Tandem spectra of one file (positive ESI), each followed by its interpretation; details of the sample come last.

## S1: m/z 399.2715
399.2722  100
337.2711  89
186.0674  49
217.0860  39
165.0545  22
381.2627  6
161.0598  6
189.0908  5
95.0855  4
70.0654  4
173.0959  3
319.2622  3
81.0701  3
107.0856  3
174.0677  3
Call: Not annotated. Observed at 238 s.

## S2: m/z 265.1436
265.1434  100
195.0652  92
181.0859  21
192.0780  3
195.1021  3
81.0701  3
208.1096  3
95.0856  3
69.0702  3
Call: Composition C15H21O4+; not identified further. Class: Organooxygen compounds. Observed at 252 s.
Peak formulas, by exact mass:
  265.1434 = precursor
  195.0652 = C10H11O4+ (C5H10 lost)
  181.0859 = C10H13O3+ (C5H8O lost)

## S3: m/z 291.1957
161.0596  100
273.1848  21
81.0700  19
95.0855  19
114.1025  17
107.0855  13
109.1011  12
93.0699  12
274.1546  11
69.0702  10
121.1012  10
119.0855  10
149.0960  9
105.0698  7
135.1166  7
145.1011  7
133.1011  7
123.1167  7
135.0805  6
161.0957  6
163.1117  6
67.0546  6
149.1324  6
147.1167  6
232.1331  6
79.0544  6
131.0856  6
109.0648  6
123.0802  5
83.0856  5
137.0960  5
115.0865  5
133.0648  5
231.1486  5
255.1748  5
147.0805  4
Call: Composition C18H27O3+; not identified further. Observed at 236 s.
Peak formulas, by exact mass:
  273.1848 = C18H25O2+ (H2O lost)
  255.1748 = C18H23O+ (2 H2O lost)
  163.1117 = C11H15O+
  161.0957 = C11H13O+
  161.0596 = C10H9O2+
  149.1324 = C11H17+
  149.0960 = C10H13O+
  147.1167 = C11H15+
  147.0805 = C10H11O+
  145.1011 = C11H13+
  137.0960 = C9H13O+
  135.0805 = C9H11O+
  133.0648 = C9H9O+
  131.0856 = C10H11+
  123.1167 = C9H15+
  123.0802 = C8H11O+
  119.0855 = C9H11+
  109.1011 = C8H13+
  109.0648 = C7H9O+
  107.0855 = C8H11+
  105.0698 = C8H9+
  95.0855 = C7H11+
  93.0699 = C7H9+
  83.0856 = C6H11+
  81.0700 = C6H9+
  79.0544 = C6H7+
  69.0702 = C5H9+
  67.0546 = C5H7+

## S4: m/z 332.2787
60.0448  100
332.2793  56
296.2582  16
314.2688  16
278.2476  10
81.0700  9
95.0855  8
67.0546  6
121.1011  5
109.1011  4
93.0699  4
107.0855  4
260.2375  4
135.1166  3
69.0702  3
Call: Ion C18H38NO4+, likely [M+H]+ of C18H37NO4; structure open. Observed at 243 s.
Peak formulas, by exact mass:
  332.2793 = precursor
  314.2688 = C18H36NO3+ (H2O lost)
  296.2582 = C18H34NO2+ (2 H2O lost)
  278.2476 = C18H32NO+ (3 H2O lost)
  109.1011 = C8H13+
  95.0855 = C7H11+
  93.0699 = C7H9+
  81.0700 = C6H9+
  67.0546 = C5H7+
  60.0448 = C2H6NO+
Structure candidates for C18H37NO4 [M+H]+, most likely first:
  OCC(O)CCCCCCCCCCC1CCC(O)C(CO)N1 0.14
  other 0.86

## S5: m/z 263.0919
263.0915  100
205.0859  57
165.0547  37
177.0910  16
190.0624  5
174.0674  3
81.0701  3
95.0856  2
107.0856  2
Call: Composition C14H15O5+; not identified further. Observed at 244 s.
Peak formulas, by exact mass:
  263.0915 = precursor
  205.0859 = C12H13O3+ (C2H2O2 lost)
  177.0910 = C11H13O2+ (C3H2O3 lost)
  165.0547 = C9H9O3+ (C5H6O2 lost)
  95.0856 = C7H11+
  81.0701 = C6H9+
Structure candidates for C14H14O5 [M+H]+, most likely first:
  6-(3,4-dimethoxyphenyl)-4-methoxypyran-2-one, COc1cc(-c2ccc(OC)c(OC)c2)oc(=O)c1 0.13
  6-(3,4-dimethoxyphenyl)-4-hydroxy-3-methylpyran-2-one, COc1ccc(-c2cc(O)c(C)c(=O)o2)cc1OC 0.05
  other 0.82

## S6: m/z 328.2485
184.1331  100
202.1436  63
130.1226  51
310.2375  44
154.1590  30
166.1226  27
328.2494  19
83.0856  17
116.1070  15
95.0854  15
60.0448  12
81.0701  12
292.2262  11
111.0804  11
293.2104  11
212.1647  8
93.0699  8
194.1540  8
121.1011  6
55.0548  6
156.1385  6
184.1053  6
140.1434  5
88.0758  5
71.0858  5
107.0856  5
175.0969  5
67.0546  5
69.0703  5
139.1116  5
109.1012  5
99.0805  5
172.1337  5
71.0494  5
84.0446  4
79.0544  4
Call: Composition C18H34NO4+; not identified further. Observed at 239 s.
Peak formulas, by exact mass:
  328.2494 = precursor
  310.2375 = C18H32NO3+ (H2O lost)
  293.2104 = C18H29O3+ (H2O + NH3 lost)
  292.2262 = C18H30NO2+ (2 H2O lost)
  212.1647 = C12H22NO2+
  202.1436 = C10H20NO3+
  194.1540 = C12H20NO+
  184.1331 = C10H18NO2+
  175.0969 = C8H15O4+
  172.1337 = C9H18NO2+
  166.1226 = C10H16NO+
  156.1385 = C9H18NO+
  154.1590 = C10H20N+
  140.1434 = C9H18N+
  139.1116 = C9H15O+
  130.1226 = C7H16NO+
  116.1070 = C6H14NO+
  111.0804 = C7H11O+
  109.1012 = C8H13+
  107.0856 = C8H11+
  99.0805 = C6H11O+
  95.0854 = C7H11+
  93.0699 = C7H9+
  88.0758 = C4H10NO+
  84.0446 = C4H6NO+
  83.0856 = C6H11+
  81.0701 = C6H9+
  79.0544 = C6H7+
  71.0858 = C5H11+
  71.0494 = C4H7O+
  69.0703 = C5H9+
  67.0546 = C5H7+
  60.0448 = C2H6NO+
  55.0548 = C4H7+

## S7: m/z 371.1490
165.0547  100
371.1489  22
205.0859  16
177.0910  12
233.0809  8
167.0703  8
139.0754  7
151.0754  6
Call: Composition C21H23O6+; not identified further. Observed at 251 s.
Peak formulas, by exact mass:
  371.1489 = precursor
  233.0809 = C13H13O4+
  205.0859 = C12H13O3+
  177.0910 = C11H13O2+
  167.0703 = C9H11O3+
  165.0547 = C9H9O3+
  151.0754 = C9H11O2+
  139.0754 = C8H11O2+

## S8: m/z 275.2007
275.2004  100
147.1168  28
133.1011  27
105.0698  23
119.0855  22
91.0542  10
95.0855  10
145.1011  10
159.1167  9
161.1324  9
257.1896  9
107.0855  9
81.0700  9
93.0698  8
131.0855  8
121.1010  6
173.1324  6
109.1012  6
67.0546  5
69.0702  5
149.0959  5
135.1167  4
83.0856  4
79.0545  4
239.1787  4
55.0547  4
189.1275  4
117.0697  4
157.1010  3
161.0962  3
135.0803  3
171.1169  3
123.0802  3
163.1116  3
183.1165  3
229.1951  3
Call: Composition C18H27O2+; not identified further. Class: Fatty Acyls. Observed at 237 s.
Peak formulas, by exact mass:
  275.2004 = precursor
  257.1896 = C18H25O+ (H2O lost)
  239.1787 = C18H23+ (2 H2O lost)
  229.1951 = C17H25+ (CH2O2 lost)
  189.1275 = C13H17O+ (C5H10O lost)
  173.1324 = C13H17+
  171.1169 = C13H15+
  163.1116 = C11H15O+
  161.1324 = C12H17+
  161.0962 = C11H13O+
  159.1167 = C12H15+
  157.1010 = C12H13+
  149.0959 = C10H13O+
  147.1168 = C11H15+
  145.1011 = C11H13+
  135.0803 = C9H11O+
  131.0855 = C10H11+
  123.0802 = C8H11O+
  119.0855 = C9H11+
  117.0697 = C9H9+
  109.1012 = C8H13+
  107.0855 = C8H11+
  105.0698 = C8H9+
  95.0855 = C7H11+
  93.0698 = C7H9+
  91.0542 = C7H7+
  83.0856 = C6H11+
  81.0700 = C6H9+
  79.0545 = C6H7+
  69.0702 = C5H9+
  67.0546 = C5H7+
  55.0547 = C4H7+

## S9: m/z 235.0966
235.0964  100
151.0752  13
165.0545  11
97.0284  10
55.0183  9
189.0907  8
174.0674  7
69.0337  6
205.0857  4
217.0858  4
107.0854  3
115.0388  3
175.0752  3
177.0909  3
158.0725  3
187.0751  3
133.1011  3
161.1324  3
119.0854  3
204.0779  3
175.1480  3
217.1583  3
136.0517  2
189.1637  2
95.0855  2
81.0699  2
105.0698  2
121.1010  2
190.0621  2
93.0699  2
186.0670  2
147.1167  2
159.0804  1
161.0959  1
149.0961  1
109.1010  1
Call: Composition C13H15O4+; not identified further. Observed at 237 s.
Peak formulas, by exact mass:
  235.0964 = precursor
  217.0858 = C13H13O3+ (H2O lost)
  205.0857 = C12H13O3+ (CH2O lost)
  204.0779 = C12H12O3+•
  190.0621 = C11H10O3+•
  189.0907 = C12H13O2+ (CH2O2 lost)
  187.0751 = C12H11O2+ (CH4O2 lost)
  186.0670 = C12H10O2+•
  177.0909 = C11H13O2+ (C2H2O2 lost)
  175.0752 = C11H11O2+ (C2H4O2 lost)
  174.0674 = C11H10O2+•
  165.0545 = C9H9O3+ (C4H6O lost)
  161.0959 = C11H13O+ (C2H2O3 lost)
  159.0804 = C11H11O+ (C2H4O3 lost)
  158.0725 = C11H10O+•
  151.0752 = C9H11O2+ (C4H4O2 lost)
  149.0961 = C10H13O+ (C3H2O3 lost)
  147.1167 = C11H15+ (C2O4 lost)
  136.0517 = C8H8O2+•
  119.0854 = C9H11+
  115.0388 = C5H7O3+
  107.0854 = C8H11+
  105.0698 = C8H9+
  97.0284 = C5H5O2+
  95.0855 = C7H11+
  93.0699 = C7H9+
  81.0699 = C6H9+
  69.0337 = C4H5O+
  55.0183 = C3H3O+

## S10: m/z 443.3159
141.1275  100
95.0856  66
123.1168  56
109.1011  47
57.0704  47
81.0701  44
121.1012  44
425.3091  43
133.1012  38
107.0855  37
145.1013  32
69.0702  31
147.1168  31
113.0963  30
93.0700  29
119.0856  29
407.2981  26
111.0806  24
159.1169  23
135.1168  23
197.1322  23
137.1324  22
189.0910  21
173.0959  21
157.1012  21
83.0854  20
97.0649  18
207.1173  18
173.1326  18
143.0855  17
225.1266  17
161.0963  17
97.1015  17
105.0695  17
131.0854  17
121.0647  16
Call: Composition C28H43O4+; not identified further. Observed at 244 s.
Peak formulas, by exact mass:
  225.1266 = C16H17O+
  207.1173 = C16H15+
  197.1322 = C15H17+
  189.0910 = C12H13O2+
  173.1326 = C13H17+
  173.0959 = C12H13O+
  161.0963 = C11H13O+
  159.1169 = C12H15+
  157.1012 = C12H13+
  147.1168 = C11H15+
  145.1013 = C11H13+
  143.0855 = C11H11+
  141.1275 = C9H17O+
  137.1324 = C10H17+
  131.0854 = C10H11+
  123.1168 = C9H15+
  121.0647 = C8H9O+
  119.0856 = C9H11+
  113.0963 = C7H13O+
  111.0806 = C7H11O+
  109.1011 = C8H13+
  107.0855 = C8H11+
  105.0695 = C8H9+
  97.1015 = C7H13+
  97.0649 = C6H9O+
  95.0856 = C7H11+
  93.0700 = C7H9+
  83.0854 = C6H11+
  81.0701 = C6H9+
  69.0702 = C5H9+
  57.0704 = C4H9+

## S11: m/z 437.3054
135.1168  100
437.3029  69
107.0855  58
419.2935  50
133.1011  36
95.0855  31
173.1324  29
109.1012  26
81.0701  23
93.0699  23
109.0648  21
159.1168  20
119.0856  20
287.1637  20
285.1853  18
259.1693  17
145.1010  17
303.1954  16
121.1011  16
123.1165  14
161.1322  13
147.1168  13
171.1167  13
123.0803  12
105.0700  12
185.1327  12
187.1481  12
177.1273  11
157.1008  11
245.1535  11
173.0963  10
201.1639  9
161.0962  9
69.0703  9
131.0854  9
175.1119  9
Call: Composition C29H41O3+; not identified further. Observed at 249 s.
Peak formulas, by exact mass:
  437.3029 = precursor
  419.2935 = C29H39O2+ (H2O lost)
  303.1954 = C19H27O3+
  287.1637 = C18H23O3+
  285.1853 = C19H25O2+
  259.1693 = C17H23O2+
  245.1535 = C16H21O2+
  201.1639 = C15H21+
  187.1481 = C14H19+
  185.1327 = C14H17+
  177.1273 = C12H17O+
  175.1119 = C12H15O+
  173.1324 = C13H17+
  173.0963 = C12H13O+
  171.1167 = C13H15+
  161.1322 = C12H17+
  161.0962 = C11H13O+
  159.1168 = C12H15+
  157.1008 = C12H13+
  147.1168 = C11H15+
  145.1010 = C11H13+
  131.0854 = C10H11+
  123.1165 = C9H15+
  123.0803 = C8H11O+
  119.0856 = C9H11+
  109.1012 = C8H13+
  109.0648 = C7H9O+
  107.0855 = C8H11+
  105.0700 = C8H9+
  95.0855 = C7H11+
  93.0699 = C7H9+
  81.0701 = C6H9+
  69.0703 = C5H9+

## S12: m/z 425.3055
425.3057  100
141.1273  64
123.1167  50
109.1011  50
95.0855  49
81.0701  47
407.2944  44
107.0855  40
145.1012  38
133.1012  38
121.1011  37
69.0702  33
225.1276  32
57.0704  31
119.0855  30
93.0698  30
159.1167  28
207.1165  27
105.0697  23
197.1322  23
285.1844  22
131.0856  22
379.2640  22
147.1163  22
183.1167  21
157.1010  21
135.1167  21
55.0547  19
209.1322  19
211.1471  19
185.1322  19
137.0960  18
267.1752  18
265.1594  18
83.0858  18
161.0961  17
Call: Composition C28H41O3+; not identified further. Observed at 247 s.
Peak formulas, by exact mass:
  425.3057 = precursor
  407.2944 = C28H39O2+ (H2O lost)
  379.2640 = C26H35O2+ (C2H6O lost)
  285.1844 = C19H25O2+
  267.1752 = C19H23O+
  265.1594 = C19H21O+
  225.1276 = C16H17O+
  209.1322 = C16H17+
  207.1165 = C16H15+
  197.1322 = C15H17+
  185.1322 = C14H17+
  183.1167 = C14H15+
  161.0961 = C11H13O+
  159.1167 = C12H15+
  157.1010 = C12H13+
  147.1163 = C11H15+
  145.1012 = C11H13+
  141.1273 = C9H17O+
  137.0960 = C9H13O+
  131.0856 = C10H11+
  123.1167 = C9H15+
  119.0855 = C9H11+
  109.1011 = C8H13+
  107.0855 = C8H11+
  105.0697 = C8H9+
  95.0855 = C7H11+
  93.0698 = C7H9+
  83.0858 = C6H11+
  81.0701 = C6H9+
  69.0702 = C5H9+
  57.0704 = C4H9+
  55.0547 = C4H7+

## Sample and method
Source given for the study: environmental samples
Acquired on: Q Exactive
Preparation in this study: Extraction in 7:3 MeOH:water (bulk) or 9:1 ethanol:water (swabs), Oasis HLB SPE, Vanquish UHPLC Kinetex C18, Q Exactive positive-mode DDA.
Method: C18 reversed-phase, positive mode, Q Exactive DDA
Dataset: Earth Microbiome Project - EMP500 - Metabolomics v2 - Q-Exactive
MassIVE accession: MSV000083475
